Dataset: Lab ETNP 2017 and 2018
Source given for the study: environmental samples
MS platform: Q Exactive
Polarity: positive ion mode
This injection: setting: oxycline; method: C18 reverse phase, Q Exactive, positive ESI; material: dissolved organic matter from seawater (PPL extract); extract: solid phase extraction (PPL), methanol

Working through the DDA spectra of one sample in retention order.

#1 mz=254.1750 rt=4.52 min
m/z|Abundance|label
80.0496|24|
106.0649|41|C7H8N+
108.0808|22|
109.1012|30|
124.1122|17|
151.1119|29|
152.1070|47|C9H14NO+
176.1434|160|C12H18N+
180.1380|20|
191.1067|21|
194.1170|23|
194.1540|999|C12H20NO+
219.1017|23|
222.1124|19|
236.1295|41|
236.1646|256|C14H22NO2+
237.1121|50|
254.1752|304|C14H24NO3+ precursor
Best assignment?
Ion C14H24NO3+, likely [M+H]+ of C14H23NO3; structure open.

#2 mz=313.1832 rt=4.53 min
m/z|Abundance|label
79.0545|183|C6H7+
81.0700|236|C6H9+
93.0699|181|C7H9+
95.0854|221|C7H11+
97.0107|442|C5H5S+
105.0700|190|C8H9+
111.0263|441|C6H7S+
113.0420|289|C6H9S+
119.0855|183|C9H11+
123.1168|203|C9H15+
131.0855|204|C10H11+
133.1010|172|C10H13+
141.0369|458|C7H9OS+
145.1012|237|C11H13+
157.0319|278|C7H9O2S+
159.0476|249|C7H11O2S+
295.1732|488|C17H27O2S+
313.1848|999|C17H29O3S+ precursor
Which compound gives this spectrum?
Tentative composition C17H29O3S+.

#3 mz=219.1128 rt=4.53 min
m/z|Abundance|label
105.0697|21|
131.0733|39|
131.0849|26|
133.1012|16|
145.1012|17|
146.0965|83|C10H12N+
148.1121|104|C10H14N+
159.0683|117|C10H9NO+•
159.0807|20|
159.1169|18|
160.0753|20|
161.0838|75|
173.1329|18|
174.0915|999|C11H12NO+
176.1071|423|C11H14NO+
201.1031|17|
202.0863|61|C12H12NO2+
219.1136|213|C12H15N2O2+ precursor
What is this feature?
Ion C12H15N2O2+, likely [M+H]+ of C12H14N2O2; structure open. Class: Indoles and derivatives.

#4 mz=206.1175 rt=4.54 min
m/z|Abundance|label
84.0444|19|C4H6NO+
91.0543|138|C7H7+
105.0698|20|C8H9+
129.0699|26|C10H9+
143.0854|24|C11H11+
145.1011|18|C11H13+
146.0963|52|C10H12N+
148.0757|16|C9H10NO+
160.0756|19|C10H10NO+
160.1113|29|C11H14N+
161.0962|47|C11H13O+
164.1061|28|C10H14NO+
174.0913|29|C11H12NO+
178.1219|23|C11H16NO+
188.1068|189|C12H14NO+
189.0910|21|C12H13O2+
191.0940|16|
206.1176|999|C12H16NO2+ precursor
Identity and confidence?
Ion formula C12H16NO2+; adduct and structure open.

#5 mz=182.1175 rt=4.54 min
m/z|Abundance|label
95.0858|35|
108.0151|27|
110.0600|91|C6H8NO+
119.0858|36|
121.1013|25|
122.0965|28|
123.0803|31|
124.0757|999|C7H10NO+
126.0548|45|C6H8NO2+
137.0961|31|
140.1069|51|C8H14NO+
146.0963|56|C10H12N+
150.0918|29|
154.1227|35|
164.1070|633|C10H14NO+
165.0748|44|
165.0905|44|C10H13O2+
182.1177|677|C10H16NO2+ precursor
Identity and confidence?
Ion C10H16NO2+, likely [M+H]+ of C10H15NO2; structure open.

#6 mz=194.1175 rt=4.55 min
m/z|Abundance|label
91.0542|22|C7H7+
110.0600|204|C6H8NO+
121.0646|31|C8H9O+
121.1013|25|C9H13+
124.0758|109|C7H10NO+
131.0855|23|C10H11+
135.0440|88|C8H7O2+
135.0806|25|C9H11O+
136.0757|36|C8H10NO+
138.0910|34|C8H12NO+
148.1121|23|C10H14N+
149.0962|60|C10H13O+
151.1118|23|C10H15O+
152.1070|63|C9H14NO+
166.1223|51|C10H16NO+
176.1068|196|C11H14NO+
177.0907|55|C11H13O2+
194.1176|999|C11H16NO2+ precursor
What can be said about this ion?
Ion C11H16NO2+, likely [M+H]+ of C11H15NO2; structure open.

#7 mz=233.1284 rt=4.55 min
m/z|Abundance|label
96.0444|140|C5H6NO+
96.0806|25|
124.0757|207|C7H10NO+
138.0914|166|C8H12NO+
145.0884|25|
146.0600|34|
159.0916|26|
160.0757|84|C10H10NO+
160.1120|54|C11H14N+
173.0834|32|
174.0919|32|
188.1070|999|C12H14NO+
190.1235|29|
204.0888|25|
205.1349|33|
215.1196|54|
216.1021|250|C13H14NO2+
233.1288|724|C13H17N2O2+ precursor
What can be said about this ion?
Ion formula C13H17N2O2+; adduct and structure open.

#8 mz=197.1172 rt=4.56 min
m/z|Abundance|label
81.0700|26|C6H9+
91.0542|75|C7H7+
93.0699|152|C7H9+
95.0491|40|C6H7O+
105.0699|138|C8H9+
107.0855|493|C8H11+
109.0648|34|C7H9O+
109.1011|52|C8H13+
119.0855|70|C9H11+
121.0648|62|C8H9O+
133.1012|576|C10H13+
135.1168|574|C10H15+
137.0599|28|C8H9O2+
137.0961|59|C9H13O+
151.1118|65|C10H15O+
161.0961|413|C11H13O+
179.1066|999|C11H15O2+
197.1172|646|C11H17O3+ precursor
Annotation?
[M+H]+ of Loliolide (C11H16O3); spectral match. CC1(C)CC(O)CC2(C)OC(=O)C=C12. Class: Benzofurans.

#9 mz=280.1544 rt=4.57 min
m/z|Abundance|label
95.0855|130|C7H11+
119.0854|95|C9H11+
150.0913|542|C9H12NO+
175.1119|142|C12H15O+
178.0865|248|C10H12NO2+
193.1214|150|C12H17O2+
203.1064|94|C13H15O2+
206.1537|165|C13H20NO+
216.1384|152|C14H18NO+
219.0564|94|
220.0606|225|
221.1173|86|C13H17O3+
234.1488|454|C14H20NO2+
235.1454|93|
239.1269|278|
244.1330|283|C15H18NO2+
262.1440|999|C15H20NO3+
280.1547|870|C15H22NO4+ precursor
What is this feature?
Ion formula C15H22NO4+; adduct and structure open.

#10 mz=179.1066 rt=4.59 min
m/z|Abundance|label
91.0543|111|C7H7+
93.0700|137|C7H9+
95.0493|73|C6H7O+
97.9913|56|
105.0699|244|C8H9+
107.0856|290|C8H11+
109.0648|69|C7H9O+
109.1014|70|C8H13+
119.0857|170|C9H11+
121.0651|74|C8H9O+
128.9503|59|
133.0650|105|C9H9O+
133.1012|755|C10H13+
137.0962|161|C9H13O+
151.1117|90|C10H15O+
161.0598|93|
161.0961|370|C11H13O+
179.1062|999|C11H15O2+ precursor
Best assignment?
Ion formula C11H15O2+; adduct and structure open.

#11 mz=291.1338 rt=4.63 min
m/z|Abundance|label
110.0601|815|C6H8NO+
124.0758|112|C7H10NO+
138.0916|108|C8H12NO+
147.1166|140|C11H15+
157.1016|104|C12H13+
174.0918|160|C11H12NO+
202.1231|145|C13H16NO+
228.1030|185|C14H14NO2+
230.1181|223|C14H16NO2+
246.1127|410|C14H16NO3+
250.1434|413|
255.1375|106|
256.1404|179|
263.1402|117|
273.1223|204|
273.1528|136|
274.1082|143|C15H16NO4+
291.1337|999|C15H19N2O4+ precursor
Identity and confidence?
Ion formula C15H19N2O4+; adduct and structure open.

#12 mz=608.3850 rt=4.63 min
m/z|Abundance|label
87.0441|129|C4H7O2+
89.0598|999|C4H9O2+ (*CCOCCO)
117.0913|14|
131.0702|31|
133.0859|415|C6H13O3+ (*CCOCCOCCO)
175.0967|14|
177.1120|58|C8H17O4+ (*CCOCCOCCOCCO)
Which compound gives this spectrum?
Best structure, with high confidence: HO-PEG13-OH, OCCOCCOCCOCCOCCOCCOCCOCCOCCOCCOCCOCCOCCO (C26H54O14, [M+NH4]+). Class: Organooxygen compounds.
Chance of each structure for C26H54O14 [M+NH4]+: HO-PEG13-OH, OCCOCCOCCOCCOCCOCCOCCOCCOCCOCCOCCOCCOCCO 0.97 | none of these 0.03

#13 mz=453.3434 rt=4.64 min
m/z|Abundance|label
95.0495|31|C6H7O+
96.0807|28|C6H10N+
100.1121|229|C6H14N+
114.0916|115|C6H12NO+
126.0914|30|C7H12NO+
189.0918|28|C12H13O2+
196.1700|164|C12H22NO+
209.1649|51|C12H21N2O+
210.1484|26|C12H20NO2+
213.1964|162|C12H25N2O+
223.1452|36|C12H19N2O2+
300.0158|27|
308.2691|45|C18H34N3O+
322.2494|186|C18H32N3O2+
326.2795|115|C18H36N3O2+
339.2727|30|
435.3336|502|C24H43N4O3+
453.3439|999|C24H45N4O4+ precursor
Best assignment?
Ion C24H45N4O4+, likely [M+H]+ of C24H44N4O4; structure open. Class: Lactams.
Chance of each structure for C24H44N4O4 [M+H]+: O=C1CCCCCNC(=O)CCCCCNC(=O)CCCCC(=O)NCCCCCCN1 (in silico) 0.09 | O=C1CCCCC(=O)NCCCCCCNC(=O)CCCCC(=O)NCCCCCCN1 0.08 | O=C1CCCCCNC(=O)CCCCCNC(=O)CCCCCNC(=O)CCCCCN1 0.06 | none of these 0.77

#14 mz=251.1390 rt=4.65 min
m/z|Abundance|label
96.0443|123|C5H6NO+
117.0910|999|C6H13O2+
119.0852|74|C9H11+
138.0914|284|C8H12NO+
140.1068|70|C8H14NO+
145.1014|99|C11H13+
159.1171|58|C12H15+
173.0964|64|C12H13O+
175.1331|124|
187.1116|76|
188.1067|113|C12H14NO+
191.1063|80|C12H15O2+
206.1175|89|C12H16NO2+
215.1069|60|
219.1132|334|C12H15N2O2+
233.1177|90|
234.1125|162|C13H16NO3+
251.1405|290|C13H19N2O3+ precursor
Best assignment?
Ion C13H19N2O3+, likely [M+H]+ of C13H18N2O3; structure open.
Chance of each structure for C13H18N2O3 [M+H]+: Heptabarb, CCC1(C2=CCCCCC2)C(=O)NC(=O)NC1=O 0.24 | none of these 0.76

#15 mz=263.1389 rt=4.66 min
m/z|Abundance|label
105.0698|63|C8H9+
110.0603|51|C6H8NO+
119.0857|51|C9H11+
124.0757|75|C7H10NO+
147.0803|77|C10H11O+
152.0703|90|C8H10NO2+
152.1069|123|C9H14NO+
162.0910|61|C10H12NO+
176.1071|77|C11H14NO+
202.1225|69|C13H16NO+
204.1020|85|C12H14NO2+
218.1176|87|C13H16NO2+
222.1128|125|C12H16NO3+
231.1131|52|C13H15N2O2+
245.1272|87|
245.1546|50|
246.1119|95|C14H16NO3+
263.1396|999|C14H19N2O3+ precursor
Which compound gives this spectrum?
Ion formula C14H19N2O3+; adduct and structure open.

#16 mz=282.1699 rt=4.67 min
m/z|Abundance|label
95.0856|262|C7H11+
100.0757|444|C5H10NO+
101.0598|75|C5H9O2+
107.0855|58|C8H11+
109.0647|43|C7H9O+
121.1012|45|C9H13+
123.0805|999|C8H11O+
159.1164|44|C12H15+
183.1017|153|C10H15O3+
187.1120|44|C13H15O+
205.1221|49|C13H17O2+
219.1389|44|C14H19O2+
246.1499|62|C15H20NO2+
247.1341|61|
264.1251|51|
264.1601|123|C15H22NO3+
265.1556|507|
282.1708|663|C15H24NO4+ precursor
Best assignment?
Ion formula C15H24NO4+; adduct and structure open.

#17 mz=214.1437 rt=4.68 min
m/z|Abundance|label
83.0492|17|
105.0699|12|
107.0855|19|
109.1012|14|
111.0441|722|C6H7O2+
124.0755|34|
125.0960|41|C8H13O+
133.1011|20|
150.0907|17|
151.1116|20|
153.0910|999|C9H13O2+
178.1225|103|C11H16NO+
179.1064|10|
196.1331|49|C11H18NO2+
197.1172|12|
214.1436|42|C11H20NO3+ precursor
Best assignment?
Ion formula C11H20NO3+; adduct and structure open.

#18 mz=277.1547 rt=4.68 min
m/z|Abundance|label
124.0757|148|C7H10NO+
136.0757|68|C8H10NO+
138.0916|65|C8H12NO+
157.1014|65|C12H13+
159.0809|67|C11H11O+
187.1118|74|C13H15O+
199.1119|61|C14H15O+
204.1386|61|C13H18NO+
213.1276|62|
214.1231|60|C14H16NO+
217.1222|81|C14H17O2+
218.1176|62|C13H16NO2+
232.1338|202|C14H18NO2+
236.1279|236|C13H18NO3+
243.1025|126|
259.1424|153|
260.1284|578|C15H18NO3+
277.1545|999|C15H21N2O3+ precursor
What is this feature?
Tentative composition C15H21N2O3+.

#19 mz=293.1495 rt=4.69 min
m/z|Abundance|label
93.0699|140|C7H9+
110.0602|113|C6H8NO+
124.0758|300|C7H10NO+
134.0601|256|C8H8NO+
136.0757|404|C8H10NO+
138.0550|130|C7H8NO2+
138.0914|310|C8H12NO+
145.1007|97|C11H13+
152.0708|250|C8H10NO2+
188.1068|133|C12H14NO+
230.1177|175|C14H16NO2+
232.1337|121|C14H18NO2+
252.1227|100|C13H18NO4+
257.1298|265|
258.1131|280|C15H16NO3+
275.1382|420|C15H19N2O3+
276.1230|110|C15H18NO4+
293.1489|999|C15H21N2O4+ precursor
What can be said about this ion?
Ion formula C15H21N2O4+; adduct and structure open.

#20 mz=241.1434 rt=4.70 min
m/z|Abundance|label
85.0284|290|C4H5O2+
95.0855|205|C7H11+
99.0440|208|C5H7O2+
107.0855|343|C8H11+
119.0855|217|C9H11+
121.1012|353|C9H13+
123.0804|253|C8H11O+
125.0961|284|C8H13O+
135.1171|195|C10H15+
139.1120|372|C9H15O+
159.1168|339|C12H15+
163.1119|309|C11H15O+
165.0911|315|C10H13O2+
167.0703|315|C9H11O3+
177.1273|334|C12H17O+
205.1225|701|C13H17O2+
223.1327|999|C13H19O3+
241.1440|237|C13H21O4+ precursor
What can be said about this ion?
Ion C13H21O4+, likely [M+H]+ of C13H20O4; structure open.

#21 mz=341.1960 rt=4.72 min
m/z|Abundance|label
81.0700|85|C6H9+
83.0494|128|C5H7O+
87.0442|86|C4H7O2+
95.0491|117|C6H7O+
95.0856|235|C7H11+
97.0650|86|C6H9O+
99.0442|97|C5H7O2+
109.0649|241|C7H9O+
111.0441|604|C6H7O2+
123.0804|122|C8H11O+
135.0804|232|C9H11O+
137.0961|87|C9H13O+
151.0754|104|C9H11O2+
153.0913|145|C9H13O2+
169.0861|999|C9H13O3+
179.1067|121|C11H15O2+
247.1334|238|C15H19O3+
341.1910|107|
Best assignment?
Ion formula C18H29O6+; adduct and structure open.

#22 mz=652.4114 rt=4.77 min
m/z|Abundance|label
87.0441|179|C4H7O2+
89.0597|999|C4H9O2+
117.0910|11|C6H13O2+
131.0703|30|C6H11O3+
133.0859|374|C6H13O3+
175.0979|13|
177.1126|44|C8H17O4+
437.4930|11|
610.3891|11|
635.3860|13|C28H59O15+
What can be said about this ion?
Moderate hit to HO-PEG14-OH, OCCOCCOCCOCCOCCOCCOCCOCCOCCOCCOCCOCCOCCOCCO; C28H58O15 as [M+NH4]+. The formula is firmer than the structure.

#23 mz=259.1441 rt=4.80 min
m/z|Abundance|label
79.0545|38|C6H7+
96.0808|75|C6H10N+
106.0654|44|C7H8N+
108.0807|29|
124.0757|738|C7H10NO+
136.0756|157|C8H10NO+
151.0866|92|C8H11N2O+
157.1016|33|C12H13+
171.1170|31|C13H15+
176.1073|45|C11H14NO+
179.0815|453|C9H11N2O2+
205.0976|79|C11H13N2O2+
214.1229|38|C14H16NO+
216.1388|30|C14H18NO+
218.0813|94|
231.1521|48|
242.1183|28|
259.1444|999|C15H19N2O2+ precursor
What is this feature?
Ion formula C15H19N2O2+; adduct and structure open.

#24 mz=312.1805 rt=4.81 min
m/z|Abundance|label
103.0754|103|C5H11O2+
117.0909|107|C6H13O2+
119.0855|95|C9H11+
123.0807|109|C8H11O+
149.0964|141|C10H13O+
171.1168|114|C13H15+
173.1327|107|C13H17+
189.1272|114|C13H17O+
217.1220|177|C14H17O2+
231.1387|242|C15H19O2+
233.1537|287|C15H21O2+
235.1334|138|C14H19O3+
249.1478|159|C15H21O3+
259.1334|230|C16H19O3+
277.1437|650|C16H21O4+
294.1717|122|
295.1542|999|C16H23O5+
312.1833|417|C16H26NO5+ precursor
What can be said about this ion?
Ion C16H26NO5+, likely [M+NH4]+ of C16H22O5; structure open.

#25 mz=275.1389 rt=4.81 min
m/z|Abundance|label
105.0701|37|
145.1015|49|C11H13+
157.1019|37|
173.1326|38|
212.1071|134|C14H14NO+
228.0888|232|C13H12N2O2+•
229.0976|319|C13H13N2O2+
229.1359|81|
230.1179|63|C14H16NO2+
232.1334|50|C14H18NO2+
234.1125|45|C13H16NO3+
239.1180|41|C15H15N2O+
242.1051|429|C14H14N2O2+•
247.1451|81|C14H19N2O2+
257.1289|999|C15H17N2O2+
257.1531|61|
258.1128|56|C15H16NO3+
275.1389|833|C15H19N2O3+ precursor
What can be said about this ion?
Ion formula C15H19N2O3+; adduct and structure open.

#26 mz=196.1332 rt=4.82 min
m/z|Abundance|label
110.0601|86|C6H8NO+
113.9637|328|
122.0600|215|C7H8NO+
124.0758|146|C7H10NO+
131.9741|101|
133.1014|47|C10H13+
136.0757|141|C8H10NO+
138.0913|242|C8H12NO+
150.0906|56|C9H12NO+
150.1278|80|C10H16N+
151.1119|122|C10H15O+
162.0790|45|
164.0707|192|
178.0850|44|
178.1227|755|C11H16NO+
179.0816|145|
179.1056|46|
196.1332|999|C11H18NO2+ precursor
Identity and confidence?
Ion formula C11H18NO2+; adduct and structure open.

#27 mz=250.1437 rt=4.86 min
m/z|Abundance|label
96.0445|41|C5H6NO+
110.0601|121|C6H8NO+
138.0550|595|C7H8NO2+
152.1069|59|C9H14NO+
159.1169|34|C12H15+
162.0912|38|C10H12NO+
164.1067|31|C10H14NO+
176.1067|23|
180.1016|21|
187.1119|26|C13H15O+
188.1070|105|C12H14NO+
190.1215|26|
204.1383|78|C13H18NO+
206.1177|257|C12H16NO2+
208.1326|25|C12H18NO2+
218.1006|25|
232.1332|129|C14H18NO2+
250.1438|999|C14H20NO3+ precursor
What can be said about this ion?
Ion formula C14H20NO3+; adduct and structure open.

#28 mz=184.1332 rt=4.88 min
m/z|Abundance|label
79.0545|10|
81.0700|51|C6H9+
83.0492|11|
84.0809|395|C5H10N+
93.0699|12|
95.0855|9|
107.0856|16|
110.0600|12|
121.1011|17|C9H13+
124.0756|15|
125.0961|37|C8H13O+
138.1278|171|C9H16N+
139.1117|13|
166.0852|18|
166.1227|267|C10H16NO+
167.0165|17|
167.1063|25|C10H15O2+
184.1333|999|C10H18NO2+ precursor
Annotation?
Ion C10H18NO2+, likely [M+H]+ of C10H17NO2; structure open.

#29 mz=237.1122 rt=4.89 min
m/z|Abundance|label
101.0234|440|C4H5O3+
105.0699|121|C8H9+
119.0855|127|C9H11+
133.1012|206|C10H13+
137.0961|378|C9H13O+
145.1013|222|C11H13+
149.0961|419|C10H13O+
151.1118|145|C10H15O+
161.0962|773|C11H13O+
163.0754|346|C10H11O2+
173.0962|999|C12H13O+
177.0908|137|C11H13O2+
181.0495|566|C9H9O4+
191.1066|429|C12H15O2+
192.1387|250|
201.0909|251|C13H13O2+
219.1013|585|C13H15O3+
237.1101|240|C13H17O4+ precursor
Best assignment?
Ion formula C13H17O4+; adduct and structure open.
